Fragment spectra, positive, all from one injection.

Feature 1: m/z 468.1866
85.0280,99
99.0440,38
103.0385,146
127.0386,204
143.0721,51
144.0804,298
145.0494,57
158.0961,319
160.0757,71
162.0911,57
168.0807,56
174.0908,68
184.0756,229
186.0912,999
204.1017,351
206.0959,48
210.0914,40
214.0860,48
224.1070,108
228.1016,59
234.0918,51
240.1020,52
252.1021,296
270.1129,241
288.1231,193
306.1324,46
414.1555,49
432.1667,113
Ion C22H30NO10+, likely [M+H]+ of C22H29NO10; structure open. Estimated probability 0.98. It comes off at 10.0 min.
Ranked candidates for C22H29NO10 [M+H]+: CC(O)(CC(=O)O)CC(=O)OCC1OC(OCCc2c[nH]c3ccccc23)C(O)C(O)C1O (in silico) (0.11) | not listed (0.89)
Annotated peaks: 85.0280: C4H5O2+ | 103.0385: C4H7O3+ | 127.0386: C6H7O3+ | 144.0804: C10H10N+ | 145.0494: C6H9O4+ | 158.0961: C11H12N+ | 160.0757: C10H10NO+ | 162.0911: C10H12NO+ | 168.0807: C12H10N+ | 174.0908: C11H12NO+ | 184.0756: C12H10NO+ | 186.0912: C12H12NO+ | 204.1017: C12H14NO2+ | 206.0959: C15H12N+ | 214.0860: C13H12NO2+ | 224.1070: C15H14NO+ | 228.1016: C14H14NO2+ | 240.1020: C15H14NO2+ | 306.1324: C16H20NO5+ (loss of C6H10O5)

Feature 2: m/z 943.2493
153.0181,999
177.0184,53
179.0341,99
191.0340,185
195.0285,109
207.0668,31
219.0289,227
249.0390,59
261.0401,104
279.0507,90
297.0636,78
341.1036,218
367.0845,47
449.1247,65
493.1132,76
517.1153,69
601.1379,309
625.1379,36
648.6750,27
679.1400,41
Not annotated. It comes off at 10.0 min.

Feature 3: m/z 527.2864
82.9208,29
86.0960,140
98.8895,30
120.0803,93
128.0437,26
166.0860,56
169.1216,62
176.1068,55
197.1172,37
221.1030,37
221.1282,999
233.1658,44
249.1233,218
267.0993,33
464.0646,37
Ion C28H39N4O6+, likely [M+H]+ of C28H38N4O6; structure open. Class: Polypeptides. Estimated probability 0.98. It comes off at 10.2 min.
Ranked candidates for C28H38N4O6 [M+H]+: CC(C)CC(NC(=O)C(Cc1ccccc1)NC(=O)C(N)C(C)O)C(=O)NC(Cc1ccccc1)C(=O)O (in silico) (0.09) | CCC(C)C(NC(=O)C(Cc1ccccc1)NC(=O)C(N)C(C)O)C(=O)NC(Cc1ccccc1)C(=O)O (in silico) (0.08) | not listed (0.83)
Annotated peaks: 86.0960: C5H12N+ | 120.0803: C8H10N+ | 166.0860: C9H12NO2+ | 169.1216: C10H17O2+ | 176.1068: C11H14NO+ | 221.1282: C12H17N2O2+ | 249.1233: C13H17N2O3+

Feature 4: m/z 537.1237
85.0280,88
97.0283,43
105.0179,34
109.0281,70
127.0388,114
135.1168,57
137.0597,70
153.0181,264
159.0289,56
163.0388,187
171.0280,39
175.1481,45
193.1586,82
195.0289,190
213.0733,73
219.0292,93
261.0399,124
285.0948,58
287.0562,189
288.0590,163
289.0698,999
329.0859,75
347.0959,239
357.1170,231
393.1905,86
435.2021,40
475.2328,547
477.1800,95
Ion C24H25O14+, likely [M+H]+ of C24H24O14; structure open. Class: Flavonoids. Estimated probability 0.98. It comes off at 10.2 min.
Ranked candidates for C24H24O14 [M+H]+: O=C(O)CC(=O)OCC1OC(Oc2cc(O)c3c(c2)OC(c2ccc(O)c(O)c2)CC3=O)C(O)C(O)C1O (0.48) | not listed (0.52)
Annotated peaks: 85.0280: C4H5O2+ | 97.0283: C5H5O2+ | 109.0281: C6H5O2+ | 127.0388: C6H7O3+ | 135.1168: C10H15+ | 137.0597: C8H9O2+ | 153.0181: C7H5O4+ | 159.0289: C6H7O5+ | 163.0388: C9H7O3+ | 175.1481: C13H19+ | 195.0289: C9H7O5+ | 289.0698: C15H13O6+ | 329.0859: C14H17O9+ | 347.0959: C14H19O10+ (loss of C10H6O4) | 357.1170: C16H21O9+ (loss of C8H4O5)

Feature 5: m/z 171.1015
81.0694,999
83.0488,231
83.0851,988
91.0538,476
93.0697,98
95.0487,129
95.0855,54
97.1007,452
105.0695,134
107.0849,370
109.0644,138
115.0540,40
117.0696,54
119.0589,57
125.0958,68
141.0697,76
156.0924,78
The ion is C9H15O3+. Estimated probability 1.00. It comes off at 10.3 min.
Annotated peaks: 81.0694: C6H9+ (loss of C3H6O3) | 83.0488: C5H7O+ (loss of C4H8O2) | 83.0851: C6H11+ (loss of C3H4O3) | 91.0538: C7H7+ (loss of C2H8O3) | 93.0697: C7H9+ (loss of C2H6O3) | 95.0487: C6H7O+ (loss of C3H8O2) | 95.0855: C7H11+ (loss of C2H4O3) | 97.1007: C7H13+ (loss of C2H2O3) | 105.0695: C8H9+ (loss of CH6O3) | 107.0849: C8H11+ (loss of CH2O2 + H2O) | 109.0644: C7H9O+ (loss of C2H6O2) | 117.0696: C9H9+ (loss of 3 H2O) | 125.0958: C8H13O+ (loss of CH2O2)

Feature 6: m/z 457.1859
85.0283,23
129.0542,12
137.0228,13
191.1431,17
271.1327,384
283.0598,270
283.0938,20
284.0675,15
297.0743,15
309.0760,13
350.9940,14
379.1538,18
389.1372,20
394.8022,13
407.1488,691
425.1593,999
The ion is C25H29O8+. Estimated probability 0.97. It comes off at 10.4 min.
Annotated peaks: 271.1327: C17H19O3+ (loss of C8H10O5) | 283.0598: C16H11O5+ (loss of C9H18O3) | 425.1593: C24H25O7+ (loss of CH4O)

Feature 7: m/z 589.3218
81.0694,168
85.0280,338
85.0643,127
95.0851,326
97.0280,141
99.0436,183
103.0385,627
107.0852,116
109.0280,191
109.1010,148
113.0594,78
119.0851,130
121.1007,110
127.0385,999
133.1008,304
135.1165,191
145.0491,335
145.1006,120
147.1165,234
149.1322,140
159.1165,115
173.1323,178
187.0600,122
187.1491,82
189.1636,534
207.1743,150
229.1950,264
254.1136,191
The ion is C29H49O12+. Estimated probability 0.97. It comes off at 10.4 min.
Annotated peaks: 81.0694: C6H9+ | 85.0280: C4H5O2+ | 85.0643: C5H9O+ | 95.0851: C7H11+ | 97.0280: C5H5O2+ | 99.0436: C5H7O2+ | 103.0385: C4H7O3+ | 107.0852: C8H11+ | 109.0280: C6H5O2+ | 109.1010: C8H13+ | 113.0594: C6H9O2+ | 119.0851: C9H11+ | 121.1007: C9H13+ | 127.0385: C6H7O3+ | 133.1008: C10H13+ | 135.1165: C10H15+ | 145.0491: C6H9O4+ | 145.1006: C11H13+ | 147.1165: C11H15+ | 149.1322: C11H17+ | 159.1165: C12H15+ | 173.1323: C13H17+ | 187.0600: C8H11O5+ | 189.1636: C14H21+ | 207.1743: C14H23O+ | 229.1950: C17H25+ | 254.1136: C13H18O5+•

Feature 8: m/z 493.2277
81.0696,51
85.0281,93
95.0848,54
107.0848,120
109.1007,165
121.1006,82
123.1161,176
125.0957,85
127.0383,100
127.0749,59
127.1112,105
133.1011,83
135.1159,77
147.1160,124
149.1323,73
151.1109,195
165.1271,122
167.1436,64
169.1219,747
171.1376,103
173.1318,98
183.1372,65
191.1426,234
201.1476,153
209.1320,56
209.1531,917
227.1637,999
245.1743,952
The ion is C22H37O12+. Estimated probability 0.96. It comes off at 10.5 min.
Annotated peaks: 81.0696: C6H9+ | 85.0281: C4H5O2+ | 95.0848: C7H11+ | 107.0848: C8H11+ | 109.1007: C8H13+ | 121.1006: C9H13+ | 123.1161: C9H15+ | 125.0957: C8H13O+ | 127.0383: C6H7O3+ | 127.0749: C7H11O2+ | 127.1112: C8H15O+ | 133.1011: C10H13+ | 135.1159: C10H15+ | 147.1160: C11H15+ | 149.1323: C11H17+ | 151.1109: C10H15O+ | 165.1271: C11H17O+ | 169.1219: C10H17O2+ | 171.1376: C10H19O2+ | 173.1318: C13H17+ | 183.1372: C11H19O2+ | 191.1426: C13H19O+ | 201.1476: C11H21O3+ | 209.1320: C16H17+ | 209.1531: C13H21O2+ | 227.1637: C13H23O3+ | 245.1743: C13H25O4+

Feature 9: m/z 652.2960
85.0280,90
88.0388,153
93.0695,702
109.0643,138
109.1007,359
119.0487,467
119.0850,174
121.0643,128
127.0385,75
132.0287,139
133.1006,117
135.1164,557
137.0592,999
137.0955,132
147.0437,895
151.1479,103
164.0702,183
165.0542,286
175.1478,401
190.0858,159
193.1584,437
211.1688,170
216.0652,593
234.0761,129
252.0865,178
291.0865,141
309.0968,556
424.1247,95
The ion is C32H46NO13+. Estimated probability 0.92. It comes off at 10.5 min.
Annotated peaks: 85.0280: C4H5O2+ | 88.0388: C3H6NO2+ | 93.0695: C7H9+ | 109.0643: C7H9O+ | 109.1007: C8H13+ | 119.0487: C8H7O+ | 119.0850: C9H11+ | 121.0643: C8H9O+ | 127.0385: C6H7O3+ | 132.0287: C4H6NO4+ | 133.1006: C10H13+ | 135.1164: C10H15+ | 137.0592: C8H9O2+ | 137.0955: C9H13O+ | 147.0437: C9H7O2+ | 151.1479: C11H19+ | 164.0702: C9H10NO2+ | 165.0542: C9H9O3+ | 175.1478: C13H19+ | 190.0858: C11H12NO2+ | 193.1584: C13H21O+ | 211.1688: C13H23O2+ | 216.0652: C12H10NO3+ | 234.0761: C12H12NO4+ | 252.0865: C12H14NO5+ | 309.0968: C15H17O7+

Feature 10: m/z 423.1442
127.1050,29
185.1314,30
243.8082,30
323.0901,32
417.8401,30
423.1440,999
No annotation. It comes off at 10.5 min.

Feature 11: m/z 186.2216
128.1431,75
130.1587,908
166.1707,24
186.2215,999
The ion is C12H28N+. Class: Organonitrogen compounds. Estimated probability 1.00. It comes off at 10.6 min.
Annotated peaks: 128.1431: C8H18N+ (loss of C4H10) | 130.1587: C8H20N+ (loss of C4H8) | 186.2215: C12H28N+ (precursor)

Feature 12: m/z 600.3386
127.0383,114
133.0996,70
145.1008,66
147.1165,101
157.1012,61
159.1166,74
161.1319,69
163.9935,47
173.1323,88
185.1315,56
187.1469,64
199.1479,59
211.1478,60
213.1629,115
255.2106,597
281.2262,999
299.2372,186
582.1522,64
Ion C30H50NO11+, likely [M+NH4]+ of C30H46O11; structure open. Class: Steroids and steroid derivatives. Estimated probability 0.92. It comes off at 10.6 min.
Annotated peaks: 127.0383: C6H7O3+ | 145.1008: C11H13+ | 147.1165: C11H15+ | 157.1012: C12H13+ | 159.1166: C12H15+ | 161.1319: C12H17+ | 173.1323: C13H17+ | 185.1315: C14H17+ | 187.1469: C14H19+ | 199.1479: C15H19+ | 211.1478: C16H19+ | 213.1629: C16H21+ | 255.2106: C19H27+ | 281.2262: C21H29+

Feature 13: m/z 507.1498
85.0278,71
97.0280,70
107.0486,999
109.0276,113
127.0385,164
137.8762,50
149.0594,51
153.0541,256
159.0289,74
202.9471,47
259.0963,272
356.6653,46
The ion is C24H27O12+. Estimated probability 1.00. It comes off at 10.7 min.
Annotated peaks: 85.0278: C4H5O2+ | 97.0280: C5H5O2+ | 107.0486: C7H7O+ | 109.0276: C6H5O2+ | 127.0385: C6H7O3+ | 149.0594: C9H9O2+ | 153.0541: C8H9O3+ | 159.0289: C6H7O5+ | 259.0963: C15H15O4+

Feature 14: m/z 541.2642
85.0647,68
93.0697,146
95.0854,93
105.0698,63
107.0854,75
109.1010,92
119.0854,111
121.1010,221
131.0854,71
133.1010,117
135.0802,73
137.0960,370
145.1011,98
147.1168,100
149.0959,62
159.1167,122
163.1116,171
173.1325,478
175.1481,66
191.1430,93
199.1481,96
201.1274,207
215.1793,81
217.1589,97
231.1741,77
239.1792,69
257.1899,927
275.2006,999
The ion is C27H41O11+. Estimated probability 0.97. It comes off at 10.7 min.
Annotated peaks: 85.0647: C5H9O+ | 93.0697: C7H9+ | 95.0854: C7H11+ | 105.0698: C8H9+ | 107.0854: C8H11+ | 109.1010: C8H13+ | 119.0854: C9H11+ | 121.1010: C9H13+ | 131.0854: C10H11+ | 133.1010: C10H13+ | 135.0802: C9H11O+ | 137.0960: C9H13O+ | 145.1011: C11H13+ | 147.1168: C11H15+ | 149.0959: C10H13O+ | 159.1167: C12H15+ | 163.1116: C11H15O+ | 173.1325: C13H17+ | 175.1481: C13H19+ | 191.1430: C13H19O+ | 199.1481: C15H19+ | 201.1274: C14H17O+ | 215.1793: C16H23+ | 217.1589: C15H21O+ | 231.1741: C16H23O+ | 239.1792: C18H23+ | 257.1899: C18H25O+ | 275.2006: C18H27O2+

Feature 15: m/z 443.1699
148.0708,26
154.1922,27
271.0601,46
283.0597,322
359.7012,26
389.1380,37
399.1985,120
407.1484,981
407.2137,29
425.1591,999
Ion C24H27O8+, likely [M+H]+ of C24H26O8; structure open. Estimated probability 0.71. It comes off at 10.7 min.
Annotated peaks: 271.0601: C15H11O5+ (loss of C9H16O3) | 283.0597: C16H11O5+ (loss of C8H16O3) | 407.1484: C24H23O6+ (loss of 2 H2O) | 425.1591: C24H25O7+ (loss of H2O)

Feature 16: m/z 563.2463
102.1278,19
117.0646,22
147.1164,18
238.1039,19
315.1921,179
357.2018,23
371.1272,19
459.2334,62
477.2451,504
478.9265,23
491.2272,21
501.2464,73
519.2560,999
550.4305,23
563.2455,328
Ion C27H40NaO11+, likely [M+Na]+ of C27H40O11; structure open. Estimated probability 0.93. It comes off at 10.7 min.
Annotated peaks: 315.1921: C18H28NaO3+ | 459.2334: C24H36NaO7+ (loss of C3H4O4) | 477.2451: C24H38NaO8+ (loss of C3H2O3) | 519.2560: C26H40NaO9+ (loss of CO2) | 563.2455: C27H40NaO11+ (precursor)

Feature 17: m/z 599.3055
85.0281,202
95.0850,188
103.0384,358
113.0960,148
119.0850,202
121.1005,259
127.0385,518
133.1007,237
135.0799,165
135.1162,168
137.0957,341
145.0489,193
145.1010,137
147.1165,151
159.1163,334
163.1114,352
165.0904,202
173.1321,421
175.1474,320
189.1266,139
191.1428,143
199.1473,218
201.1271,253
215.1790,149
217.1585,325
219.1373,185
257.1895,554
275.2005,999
The ion is C30H47O12+. Estimated probability 0.99. It comes off at 10.8 min.
Annotated peaks: 85.0281: C4H5O2+ | 95.0850: C7H11+ | 103.0384: C4H7O3+ | 113.0960: C7H13O+ | 119.0850: C9H11+ | 121.1005: C9H13+ | 127.0385: C6H7O3+ | 133.1007: C10H13+ | 135.0799: C9H11O+ | 135.1162: C10H15+ | 137.0957: C9H13O+ | 145.0489: C6H9O4+ | 145.1010: C11H13+ | 147.1165: C11H15+ | 159.1163: C12H15+ | 163.1114: C11H15O+ | 165.0904: C10H13O2+ | 173.1321: C13H17+ | 175.1474: C13H19+ | 189.1266: C13H17O+ | 191.1428: C13H19O+ | 199.1473: C15H19+ | 201.1271: C14H17O+ | 215.1790: C16H23+ | 217.1585: C15H21O+ | 219.1373: C14H19O2+ | 257.1895: C18H25O+ | 275.2005: C18H27O2+

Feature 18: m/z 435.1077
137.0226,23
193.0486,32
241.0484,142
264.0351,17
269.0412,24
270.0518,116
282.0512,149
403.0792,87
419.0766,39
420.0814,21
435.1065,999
Best formula C24H18O8 as [M+H]+; not identified further. It comes off at 10.8 min.
Annotated peaks: 137.0226: C7H5O3+ | 193.0486: C10H9O4+ | 241.0484: C14H9O4+ (loss of C10H10O4) | 270.0518: C15H10O5+• | 282.0512: C16H10O5+• | 403.0792: C23H15O7+ (loss of CH4O) | 420.0814: C23H16O8+• | 435.1065: C24H19O8+ (precursor)

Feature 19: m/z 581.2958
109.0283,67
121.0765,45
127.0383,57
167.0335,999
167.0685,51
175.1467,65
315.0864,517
The ion is C30H45O11+. This ion alone may not settle the call. Estimated probability 0.93. It comes off at 10.8 min.
Annotated peaks: 109.0283: C6H5O2+ | 127.0383: C6H7O3+ | 167.0335: C8H7O4+ | 175.1467: C13H19+

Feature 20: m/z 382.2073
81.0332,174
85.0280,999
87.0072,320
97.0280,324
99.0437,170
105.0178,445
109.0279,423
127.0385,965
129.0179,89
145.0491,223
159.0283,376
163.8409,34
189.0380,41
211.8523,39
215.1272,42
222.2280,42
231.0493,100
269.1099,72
Ion C16H32NO9+, likely [M+NH4]+ of C16H28O9; structure open. Class: Fatty Acyls. Estimated probability 1.00. It comes off at 10.8 min.
Annotated peaks: 81.0332: C5H5O+ | 85.0280: C4H5O2+ | 87.0072: C3H3O3+ | 97.0280: C5H5O2+ | 99.0437: C5H7O2+ | 105.0178: C3H5O4+ | 109.0279: C6H5O2+ | 127.0385: C6H7O3+ | 129.0179: C5H5O4+ | 145.0491: C6H9O4+ | 159.0283: C6H7O5+ | 189.0380: C7H9O6+ (loss of C9H23NO3) | 215.1272: C11H19O4+ (loss of C5H13NO5)

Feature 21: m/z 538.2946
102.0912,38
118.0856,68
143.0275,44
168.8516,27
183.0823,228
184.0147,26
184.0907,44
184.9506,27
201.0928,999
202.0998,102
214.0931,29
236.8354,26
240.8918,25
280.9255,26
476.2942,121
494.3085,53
No confident match or formula. It comes off at 10.9 min.

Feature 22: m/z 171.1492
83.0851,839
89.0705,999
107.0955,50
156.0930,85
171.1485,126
Ion C9H19N2O+, likely [M+H]+ of C9H18N2O; structure open. Estimated probability 0.95. It comes off at 10.9 min.
Ranked candidates for C9H18N2O [M+H]+: 1-Cyclohexyl-3-ethylurea, CCNC(=O)NC1CCCCC1 (0.40) | 3-Cyclohexyl-1,1-dimethylurea, CN(C)C(=O)NC1CCCCC1 (0.03) | not listed (0.57)
Annotated peaks: 83.0851: C6H11+ (loss of C3H8N2O) | 89.0705: C3H9N2O+ (loss of C6H10) | 171.1485: C9H19N2O+ (precursor)

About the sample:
Sample origin: Sorghum bicolor
Mass spectrometer: Orbitrap Fusion
Study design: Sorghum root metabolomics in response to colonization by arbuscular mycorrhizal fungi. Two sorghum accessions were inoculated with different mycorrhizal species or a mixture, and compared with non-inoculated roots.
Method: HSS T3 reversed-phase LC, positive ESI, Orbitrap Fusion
Strain: accession PI29
Material: root
Project: Sorghum Root Metabolomics
Keywords: Sorghum, root, plant
